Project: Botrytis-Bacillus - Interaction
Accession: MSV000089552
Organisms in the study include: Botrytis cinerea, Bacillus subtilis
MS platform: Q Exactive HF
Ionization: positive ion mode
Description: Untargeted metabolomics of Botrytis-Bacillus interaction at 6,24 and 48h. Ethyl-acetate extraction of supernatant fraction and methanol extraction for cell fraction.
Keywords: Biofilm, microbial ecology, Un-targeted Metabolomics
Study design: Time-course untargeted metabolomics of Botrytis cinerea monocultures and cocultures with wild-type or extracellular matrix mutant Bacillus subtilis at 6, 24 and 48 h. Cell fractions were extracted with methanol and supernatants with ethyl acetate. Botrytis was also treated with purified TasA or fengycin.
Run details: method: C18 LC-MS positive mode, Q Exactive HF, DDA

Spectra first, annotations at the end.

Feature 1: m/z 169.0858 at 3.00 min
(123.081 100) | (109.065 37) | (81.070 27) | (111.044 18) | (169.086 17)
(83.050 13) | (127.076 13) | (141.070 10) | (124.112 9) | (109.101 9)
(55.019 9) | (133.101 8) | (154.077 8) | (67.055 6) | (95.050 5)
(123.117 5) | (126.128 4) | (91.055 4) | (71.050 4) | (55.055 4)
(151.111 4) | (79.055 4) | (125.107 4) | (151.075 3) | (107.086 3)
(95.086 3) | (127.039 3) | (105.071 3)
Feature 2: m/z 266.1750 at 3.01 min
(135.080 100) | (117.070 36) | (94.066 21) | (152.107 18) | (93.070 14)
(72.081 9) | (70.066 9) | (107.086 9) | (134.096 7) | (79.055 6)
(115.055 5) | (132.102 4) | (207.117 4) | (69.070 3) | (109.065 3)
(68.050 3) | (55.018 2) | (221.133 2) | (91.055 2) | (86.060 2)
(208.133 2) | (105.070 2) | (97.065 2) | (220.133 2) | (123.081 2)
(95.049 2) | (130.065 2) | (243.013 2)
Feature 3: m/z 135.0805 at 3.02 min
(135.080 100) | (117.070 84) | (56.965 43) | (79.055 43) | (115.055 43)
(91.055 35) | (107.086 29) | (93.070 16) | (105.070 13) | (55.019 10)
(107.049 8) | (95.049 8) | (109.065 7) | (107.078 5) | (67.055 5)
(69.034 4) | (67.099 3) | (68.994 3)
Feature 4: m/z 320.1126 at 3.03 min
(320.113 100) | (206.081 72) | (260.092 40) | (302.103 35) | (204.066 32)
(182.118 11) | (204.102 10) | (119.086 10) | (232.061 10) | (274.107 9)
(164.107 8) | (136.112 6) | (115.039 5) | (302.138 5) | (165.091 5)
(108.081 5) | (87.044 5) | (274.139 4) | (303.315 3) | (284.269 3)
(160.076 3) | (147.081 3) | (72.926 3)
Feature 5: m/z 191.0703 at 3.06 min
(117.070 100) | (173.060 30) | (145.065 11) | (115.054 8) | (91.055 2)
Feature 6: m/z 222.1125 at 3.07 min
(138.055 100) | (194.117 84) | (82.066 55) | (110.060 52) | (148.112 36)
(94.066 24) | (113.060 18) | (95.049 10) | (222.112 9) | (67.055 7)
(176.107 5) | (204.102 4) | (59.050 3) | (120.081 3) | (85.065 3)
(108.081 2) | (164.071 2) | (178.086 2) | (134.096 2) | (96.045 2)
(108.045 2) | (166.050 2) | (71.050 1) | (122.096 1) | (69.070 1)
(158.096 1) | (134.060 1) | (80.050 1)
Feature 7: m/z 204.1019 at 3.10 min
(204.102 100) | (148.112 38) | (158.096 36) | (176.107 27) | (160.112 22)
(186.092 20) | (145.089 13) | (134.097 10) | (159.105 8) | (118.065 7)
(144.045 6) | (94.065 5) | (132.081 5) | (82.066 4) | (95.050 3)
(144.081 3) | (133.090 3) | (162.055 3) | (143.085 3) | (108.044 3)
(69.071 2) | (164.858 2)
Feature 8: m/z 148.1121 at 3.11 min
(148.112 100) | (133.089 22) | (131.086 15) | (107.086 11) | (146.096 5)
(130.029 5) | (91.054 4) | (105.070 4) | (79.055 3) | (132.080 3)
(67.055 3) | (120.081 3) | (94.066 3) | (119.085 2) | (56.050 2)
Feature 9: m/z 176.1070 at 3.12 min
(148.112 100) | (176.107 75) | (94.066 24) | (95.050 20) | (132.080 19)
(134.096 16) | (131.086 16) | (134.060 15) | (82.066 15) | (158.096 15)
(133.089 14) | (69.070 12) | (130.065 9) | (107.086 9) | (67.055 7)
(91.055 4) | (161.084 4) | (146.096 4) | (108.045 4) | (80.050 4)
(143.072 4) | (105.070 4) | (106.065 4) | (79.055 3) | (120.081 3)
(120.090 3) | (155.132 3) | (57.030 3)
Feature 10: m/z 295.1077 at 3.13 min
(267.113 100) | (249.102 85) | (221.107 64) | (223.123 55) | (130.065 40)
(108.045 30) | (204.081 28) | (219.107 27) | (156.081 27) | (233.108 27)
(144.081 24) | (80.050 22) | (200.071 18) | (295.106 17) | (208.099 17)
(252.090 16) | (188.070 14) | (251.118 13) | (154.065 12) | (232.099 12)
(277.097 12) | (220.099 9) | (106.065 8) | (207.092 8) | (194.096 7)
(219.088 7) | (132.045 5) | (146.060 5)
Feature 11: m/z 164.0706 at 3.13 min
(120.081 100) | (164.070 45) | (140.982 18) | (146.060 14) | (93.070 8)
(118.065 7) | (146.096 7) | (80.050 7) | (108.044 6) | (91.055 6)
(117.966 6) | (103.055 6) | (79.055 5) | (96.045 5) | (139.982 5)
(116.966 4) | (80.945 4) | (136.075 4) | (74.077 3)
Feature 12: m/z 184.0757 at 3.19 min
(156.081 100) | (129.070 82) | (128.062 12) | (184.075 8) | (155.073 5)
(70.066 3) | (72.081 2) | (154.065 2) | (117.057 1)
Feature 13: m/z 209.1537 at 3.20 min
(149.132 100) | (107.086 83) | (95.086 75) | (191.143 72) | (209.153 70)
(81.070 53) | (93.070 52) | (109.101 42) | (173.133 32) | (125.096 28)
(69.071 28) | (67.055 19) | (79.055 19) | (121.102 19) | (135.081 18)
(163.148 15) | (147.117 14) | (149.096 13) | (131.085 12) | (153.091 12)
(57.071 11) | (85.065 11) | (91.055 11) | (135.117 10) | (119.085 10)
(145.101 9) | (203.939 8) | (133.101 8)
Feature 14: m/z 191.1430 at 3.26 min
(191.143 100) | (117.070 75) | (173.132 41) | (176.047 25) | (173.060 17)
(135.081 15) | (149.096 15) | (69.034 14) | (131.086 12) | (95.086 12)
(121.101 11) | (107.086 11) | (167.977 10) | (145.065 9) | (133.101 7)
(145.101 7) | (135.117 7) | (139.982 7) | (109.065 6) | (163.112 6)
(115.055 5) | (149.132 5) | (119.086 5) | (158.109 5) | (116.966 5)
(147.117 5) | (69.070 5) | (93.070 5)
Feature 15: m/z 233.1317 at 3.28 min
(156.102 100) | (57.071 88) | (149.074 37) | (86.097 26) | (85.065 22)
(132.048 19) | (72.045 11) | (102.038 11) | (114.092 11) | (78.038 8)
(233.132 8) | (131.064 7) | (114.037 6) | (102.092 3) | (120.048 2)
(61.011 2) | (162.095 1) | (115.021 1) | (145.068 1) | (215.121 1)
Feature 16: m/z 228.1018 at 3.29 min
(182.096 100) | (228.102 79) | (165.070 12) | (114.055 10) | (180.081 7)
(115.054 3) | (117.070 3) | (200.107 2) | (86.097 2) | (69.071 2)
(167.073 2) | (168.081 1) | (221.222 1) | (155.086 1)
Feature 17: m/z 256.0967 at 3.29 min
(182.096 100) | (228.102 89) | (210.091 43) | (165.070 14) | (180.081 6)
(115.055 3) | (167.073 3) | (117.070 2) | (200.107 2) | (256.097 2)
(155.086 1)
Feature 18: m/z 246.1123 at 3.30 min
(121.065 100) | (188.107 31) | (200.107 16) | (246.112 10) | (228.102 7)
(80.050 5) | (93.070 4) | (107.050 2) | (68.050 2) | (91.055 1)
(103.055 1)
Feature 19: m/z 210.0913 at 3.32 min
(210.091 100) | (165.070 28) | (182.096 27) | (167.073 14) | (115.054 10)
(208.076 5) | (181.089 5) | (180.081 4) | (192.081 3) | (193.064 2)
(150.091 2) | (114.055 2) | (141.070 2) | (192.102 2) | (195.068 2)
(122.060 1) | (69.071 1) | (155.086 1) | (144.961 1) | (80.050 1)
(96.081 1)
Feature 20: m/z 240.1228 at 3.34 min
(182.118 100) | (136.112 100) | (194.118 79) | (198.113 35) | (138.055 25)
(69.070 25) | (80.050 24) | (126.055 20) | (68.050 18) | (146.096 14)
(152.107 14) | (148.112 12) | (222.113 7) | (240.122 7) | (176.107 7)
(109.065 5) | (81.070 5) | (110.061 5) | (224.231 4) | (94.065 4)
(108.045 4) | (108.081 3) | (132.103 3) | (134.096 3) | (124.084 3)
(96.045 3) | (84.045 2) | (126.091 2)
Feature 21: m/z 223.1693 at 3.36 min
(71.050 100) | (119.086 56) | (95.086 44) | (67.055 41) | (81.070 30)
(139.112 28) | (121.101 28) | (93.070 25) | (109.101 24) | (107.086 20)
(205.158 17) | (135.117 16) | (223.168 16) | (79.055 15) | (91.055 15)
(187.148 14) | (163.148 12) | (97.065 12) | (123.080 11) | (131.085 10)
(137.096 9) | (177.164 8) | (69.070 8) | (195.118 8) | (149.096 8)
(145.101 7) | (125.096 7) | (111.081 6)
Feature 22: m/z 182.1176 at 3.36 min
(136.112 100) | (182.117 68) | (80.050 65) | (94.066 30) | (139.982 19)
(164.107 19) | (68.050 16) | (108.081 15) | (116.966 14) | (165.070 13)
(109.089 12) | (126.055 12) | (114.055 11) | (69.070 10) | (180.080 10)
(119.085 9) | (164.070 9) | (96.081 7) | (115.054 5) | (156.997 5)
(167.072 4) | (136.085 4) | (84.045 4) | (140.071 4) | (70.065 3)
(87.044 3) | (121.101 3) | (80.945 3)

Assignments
1 (169.0858): Ion formula C9H13O3+; adduct and structure open.
Ranked candidates for C9H12O3 [M+H]+: 3-methyl-2-(3-oxobutyl)-2H-furan-5-one, CC(=O)CCC1OC(=O)C=C1C (6%); Epoxyoxophorone, CC1(C)CC(=O)C2OC2(C)C1=O (4%); 2-(3-oxobutyl)cyclopentane-1,3-dione, CC(=O)CCC1C(=O)CCC1=O (3%); CC(=O)CCC1=C(C)COC1=O (in silico) (3%); other (84%)
2 (266.1750): Ion formula C15H24NO3+; adduct and structure open.
3 (135.0805): Ion formula C9H11O+; adduct and structure open. Co-elutes with 2, which gives this ion as a fragment: possibly formed in the source.
4 (320.1126): Likely formula C16H17NO6 ([M+H]+, ion C16H18NO6+).
5 (191.0703): Ion formula C11H11O3+; adduct and structure open.
6 (222.1125): Likely formula C12H15NO3 ([M+H]+, ion C12H16NO3+).
Ranked candidates for C12H15NO3 [M+H]+: CCC(C)C1C(=O)OCc2ccc(C=O)n21 (31%); Cc1ccc(C=O)n1C1C(=O)OC(C)C1C (in silico) (3%); other (66%)
7 (204.1019): Ion formula C12H14NO2+; adduct and structure open.
8 (148.1121): Ion formula C10H14N+; adduct and structure open.
9 (176.1070): Ion formula C11H14NO+; adduct and structure open.
10 (295.1077): Likely formula C17H14N2O3 ([M+H]+, ion C17H15N2O3+).
Ranked candidates for C17H14N2O3 [M+H]+: O=Cc1ccc2n1C(Cc1c[nH]c3ccccc13)C(=O)OC2 (10%); O=Cc1ccc2n1C(C(=O)O)Cc1c([nH]c3ccccc13)C2 (in silico) (4%); other (86%)
11 (164.0706): Likely formula C9H9NO2 ([M+H]+, ion C9H10NO2+).
12 (184.0757): Ion formula C12H10NO+; adduct and structure open.
13 (209.1537): Ion formula C13H21O2+; adduct and structure open.
14 (191.1430): Ion formula C13H19O+; adduct and structure open.
Ranked candidates for C13H18O [M+H]+: Damascenone, CC=CC(=O)C1=C(C)C=CCC1(C)C (27%); 4-[(E)-but-2-enylidene]-3,5,5-trimethylcyclohex-2-en-1-one, CC=CC=C1C(C)=CC(=O)CC1(C)C (14%); 4,8,8a-trimethyl-1,4a,5,6-tetrahydronaphthalen-2-one, CC1=CC(=O)CC2(C)C(C)=CCCC12 (4%); other (55%)
15 (233.1317): Likely formula C10H20N2O2S ([M+H]+, ion C10H21N2O2S+). Likely class: Carboxylic acids and derivatives.
Ranked candidates for C10H20N2O2S [M+H]+: CCC(C)C(=O)NCCC(=O)NCCS (in silico) (15%); other (85%)
16 (228.1018): Ion formula C14H14NO2+; adduct and structure open.
17 (256.0967): Likely formula C15H13NO3 ([M+H]+, ion C15H14NO3+).
Ranked candidates for C15H13NO3 [M+H]+: O=Cc1ccc2n1C(Cc1ccccc1)C(=O)OC2 (16%); other (84%)
18 (246.1123): Ion formula C14H16NO3+; adduct and structure open.
19 (210.0913): Ion formula C14H12NO+; adduct and structure open.
20 (240.1228): Likely formula C12H17NO4 ([M+H]+, ion C12H18NO4+). Likely class: Carboxylic acids and derivatives.
Ranked candidates for C12H17NO4 [M+H]+: 2-[2-(2-hydroxyacetyl)pyrrol-1-yl]-3-methylpentanoic acid, CCC(C)C(C(=O)O)n1cccc1C(=O)CO (12%); other (88%)
21 (223.1693): Ion formula C14H23O2+; adduct and structure open.
22 (182.1176): Ion formula C10H16NO2+; adduct and structure open. Co-elutes with 20, which gives this ion as a fragment: possibly formed in the source.
